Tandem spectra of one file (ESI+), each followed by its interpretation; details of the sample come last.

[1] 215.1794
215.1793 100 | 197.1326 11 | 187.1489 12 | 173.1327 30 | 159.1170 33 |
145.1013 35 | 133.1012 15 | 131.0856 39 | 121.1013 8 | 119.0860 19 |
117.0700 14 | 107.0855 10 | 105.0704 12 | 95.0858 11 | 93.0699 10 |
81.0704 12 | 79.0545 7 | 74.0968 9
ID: The ion is C16H23+. Confidence 1.00. Retention 8.1 min.
Fragment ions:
79.0545 C6H7+
81.0704 C6H9+
93.0699 C7H9+
95.0858 C7H11+
105.0704 C8H9+
107.0855 C8H11+
117.0700 C9H9+
119.0860 C9H11+
121.1013 C9H13+
131.0856 C10H11+
133.1012 C10H13+
145.1013 C11H13+
159.1170 C12H15+
173.1327 C13H17+
187.1489 C14H19+
215.1793 C16H23+ precursor

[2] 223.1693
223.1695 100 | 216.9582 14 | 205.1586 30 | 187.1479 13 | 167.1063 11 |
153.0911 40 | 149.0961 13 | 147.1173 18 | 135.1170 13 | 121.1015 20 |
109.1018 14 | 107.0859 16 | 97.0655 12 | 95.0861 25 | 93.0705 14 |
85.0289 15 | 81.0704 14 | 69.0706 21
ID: Ion C14H23O2+, likely [M+H]+ of C14H22O2; structure open. Confidence 0.97. Retention 8.2 min.
Fragment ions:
69.0706 C5H9+
81.0704 C6H9+
85.0289 C4H5O2+
93.0705 C7H9+
95.0861 C7H11+
97.0655 C6H9O+
107.0859 C8H11+
109.1018 C8H13+
121.1015 C9H13+
135.1170 C10H15+
147.1173 C11H15+
149.0961 C10H13O+
153.0911 C9H13O2+
167.1063 C10H15O2+
187.1479 C14H19+
205.1586 C14H21O+
223.1695 C14H23O2+ precursor
Possible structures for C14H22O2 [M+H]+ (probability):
CC1(C)CCCC2(C)C(=O)C(=CO)CCC12: 0.20
CC1(C)CCCC2(C)C(=CO)C(=O)CCC12: 0.11
CC1(C)CCCC2(C)C1CC(=O)C1(C)OC12: 0.07
COC1=CC(=O)CC2C(C)(C)CCCC12C: 0.04
CC1(C)CCCC2(C)C(C(=O)O)=CCCC12: 0.03
other: 0.55

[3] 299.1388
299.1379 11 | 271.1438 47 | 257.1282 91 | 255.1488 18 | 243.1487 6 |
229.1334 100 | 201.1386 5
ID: The ion is C17H19N2O3+. Confidence 0.98. Retention 8.4 min.
Fragment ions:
201.1386 C13H17N2+
229.1334 C14H17N2O+
257.1282 C15H17N2O2+
271.1438 C16H19N2O2+
299.1379 C17H19N2O3+ precursor

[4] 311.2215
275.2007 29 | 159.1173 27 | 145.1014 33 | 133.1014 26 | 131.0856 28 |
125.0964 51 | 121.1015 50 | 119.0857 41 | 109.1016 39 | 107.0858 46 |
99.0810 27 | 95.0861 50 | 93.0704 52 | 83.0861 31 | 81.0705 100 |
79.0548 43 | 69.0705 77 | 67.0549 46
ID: The ion is C18H31O4+. Confidence 0.96. Retention 8.2 min.
Fragment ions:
67.0549 C5H7+
69.0705 C5H9+
79.0548 C6H7+
81.0705 C6H9+
83.0861 C6H11+
93.0704 C7H9+
95.0861 C7H11+
99.0810 C6H11O+
107.0858 C8H11+
109.1016 C8H13+
119.0857 C9H11+
121.1015 C9H13+
125.0964 C8H13O+
131.0856 C10H11+
133.1014 C10H13+
145.1014 C11H13+
159.1173 C12H15+
275.2007 C18H27O2+

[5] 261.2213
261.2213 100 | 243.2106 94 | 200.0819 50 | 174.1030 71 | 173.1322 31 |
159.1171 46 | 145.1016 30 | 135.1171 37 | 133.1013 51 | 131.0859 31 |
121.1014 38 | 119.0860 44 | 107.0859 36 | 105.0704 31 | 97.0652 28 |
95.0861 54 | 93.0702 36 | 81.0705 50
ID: The ion is C18H29O+. Likely class: Fatty Acyls. Confidence 1.00. Retention 8.2 min.
Fragment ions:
81.0705 C6H9+
93.0702 C7H9+
95.0861 C7H11+
97.0652 C6H9O+
105.0704 C8H9+
107.0859 C8H11+
119.0860 C9H11+
121.1014 C9H13+
131.0859 C10H11+
133.1013 C10H13+
135.1171 C10H15+
145.1016 C11H13+
159.1171 C12H15+
173.1322 C13H17+
243.2106 C18H27+
261.2213 C18H29O+ precursor

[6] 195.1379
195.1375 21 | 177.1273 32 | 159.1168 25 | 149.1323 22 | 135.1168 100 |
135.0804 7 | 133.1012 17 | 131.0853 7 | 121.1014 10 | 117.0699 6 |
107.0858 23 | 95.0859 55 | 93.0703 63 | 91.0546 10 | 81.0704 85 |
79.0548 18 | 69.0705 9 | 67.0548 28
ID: The ion is C12H19O2+. Confidence 1.00. Retention 8.5 min.
Fragment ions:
67.0548 C5H7+
69.0705 C5H9+
79.0548 C6H7+
81.0704 C6H9+
91.0546 C7H7+
93.0703 C7H9+
95.0859 C7H11+
107.0858 C8H11+
117.0699 C9H9+
121.1014 C9H13+
131.0853 C10H11+
133.1012 C10H13+
135.0804 C9H11O+
135.1168 C10H15+
149.1323 C11H17+
159.1168 C12H15+
177.1273 C12H17O+
195.1375 C12H19O2+ precursor

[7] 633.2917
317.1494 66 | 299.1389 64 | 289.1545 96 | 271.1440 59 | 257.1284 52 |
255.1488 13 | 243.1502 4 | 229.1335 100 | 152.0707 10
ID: The ion is C34H41N4O8+. This ion alone may not settle the call. Confidence 0.94. Retention 8.4 min.
Fragment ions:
152.0707 C8H10NO2+
229.1335 C14H17N2O+
243.1502 C15H19N2O+
257.1284 C15H17N2O2+
271.1440 C16H19N2O2+
289.1545 C16H21N2O3+
299.1389 C17H19N2O3+

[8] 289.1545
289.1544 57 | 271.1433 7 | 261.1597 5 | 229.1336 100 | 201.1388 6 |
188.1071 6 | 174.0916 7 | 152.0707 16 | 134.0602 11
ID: The ion is C16H21N2O3+. Confidence 1.00. Co-elutes with scan 7, which gives this ion as a fragment: possibly formed in the source. Retention 8.4 min.
Fragment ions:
134.0602 C8H8NO+
152.0707 C8H10NO2+
174.0916 C11H12NO+
188.1071 C12H14NO+
201.1388 C13H17N2+
229.1336 C14H17N2O+
261.1597 C15H21N2O2+
289.1544 C16H21N2O3+ precursor

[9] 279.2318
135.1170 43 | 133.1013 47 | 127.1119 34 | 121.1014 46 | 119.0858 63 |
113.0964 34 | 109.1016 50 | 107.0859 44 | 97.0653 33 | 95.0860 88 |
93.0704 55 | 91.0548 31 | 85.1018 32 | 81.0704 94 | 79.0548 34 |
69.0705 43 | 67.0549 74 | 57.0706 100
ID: The ion is C18H31O2+. Confidence 1.00. Retention 8.2 min.
Fragment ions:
57.0706 C4H9+
67.0549 C5H7+
69.0705 C5H9+
79.0548 C6H7+
81.0704 C6H9+
85.1018 C6H13+
91.0548 C7H7+
93.0704 C7H9+
95.0860 C7H11+
97.0653 C6H9O+
107.0859 C8H11+
109.1016 C8H13+
113.0964 C7H13O+
119.0858 C9H11+
121.1014 C9H13+
127.1119 C8H15O+
133.1013 C10H13+
135.1170 C10H15+

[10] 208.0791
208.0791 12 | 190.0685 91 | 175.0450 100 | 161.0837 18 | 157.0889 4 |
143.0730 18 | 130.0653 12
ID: Ion C11H14NOS+, likely [M+H]+ of C11H13NOS; structure open. Confidence 0.97. Retention 8.2 min.
Fragment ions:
130.0653 C9H8N+
143.0730 C10H9N+•
161.0837 C10H11NO+•
175.0450 C10H9NS+•
190.0685 C11H12NS+
208.0791 C11H14NOS+ precursor
Possible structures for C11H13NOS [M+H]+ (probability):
CSc1ccc2[nH]cc(CCO)c2c1 (in silico): 0.12
CSc1cccc2[nH]cc(CCO)c12 (in silico): 0.04
other: 0.84

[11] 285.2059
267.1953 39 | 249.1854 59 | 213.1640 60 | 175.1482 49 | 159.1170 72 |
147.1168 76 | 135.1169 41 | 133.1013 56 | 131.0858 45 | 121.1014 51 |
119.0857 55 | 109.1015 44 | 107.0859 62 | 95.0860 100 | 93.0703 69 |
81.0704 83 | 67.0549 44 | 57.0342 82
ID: The ion is C16H29O4+. Confidence 1.00. Retention 8.2 min.
Fragment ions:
57.0342 C3H5O+
67.0549 C5H7+
81.0704 C6H9+
93.0703 C7H9+
95.0860 C7H11+
107.0859 C8H11+
109.1015 C8H13+
119.0857 C9H11+
121.1014 C9H13+
131.0858 C10H11+
133.1013 C10H13+
135.1169 C10H15+
147.1168 C11H15+
175.1482 C13H19+
213.1640 C16H21+
249.1854 C16H25O2+
267.1953 C16H27O3+

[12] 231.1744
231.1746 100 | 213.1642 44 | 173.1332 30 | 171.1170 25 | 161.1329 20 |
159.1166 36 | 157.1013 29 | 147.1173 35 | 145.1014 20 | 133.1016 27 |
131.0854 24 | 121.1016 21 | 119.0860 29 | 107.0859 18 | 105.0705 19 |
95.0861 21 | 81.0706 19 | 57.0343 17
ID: The ion is C16H23O+. Confidence 1.00. Retention 8.2 min.
Fragment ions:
57.0343 C3H5O+
81.0706 C6H9+
95.0861 C7H11+
105.0705 C8H9+
107.0859 C8H11+
119.0860 C9H11+
121.1016 C9H13+
131.0854 C10H11+
133.1016 C10H13+
145.1014 C11H13+
147.1173 C11H15+
157.1013 C12H13+
159.1166 C12H15+
161.1329 C12H17+
171.1170 C13H15+
173.1332 C13H17+
213.1642 C16H21+
231.1746 C16H23O+ precursor

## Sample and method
Sample origin: Phormidium molle SAG 26.99
Mass spectrometer: Q Exactive HF
Method: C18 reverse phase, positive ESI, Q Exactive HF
Extract: solid-phase extraction of supernatant
Material: culture supernatant (SPE)
Project: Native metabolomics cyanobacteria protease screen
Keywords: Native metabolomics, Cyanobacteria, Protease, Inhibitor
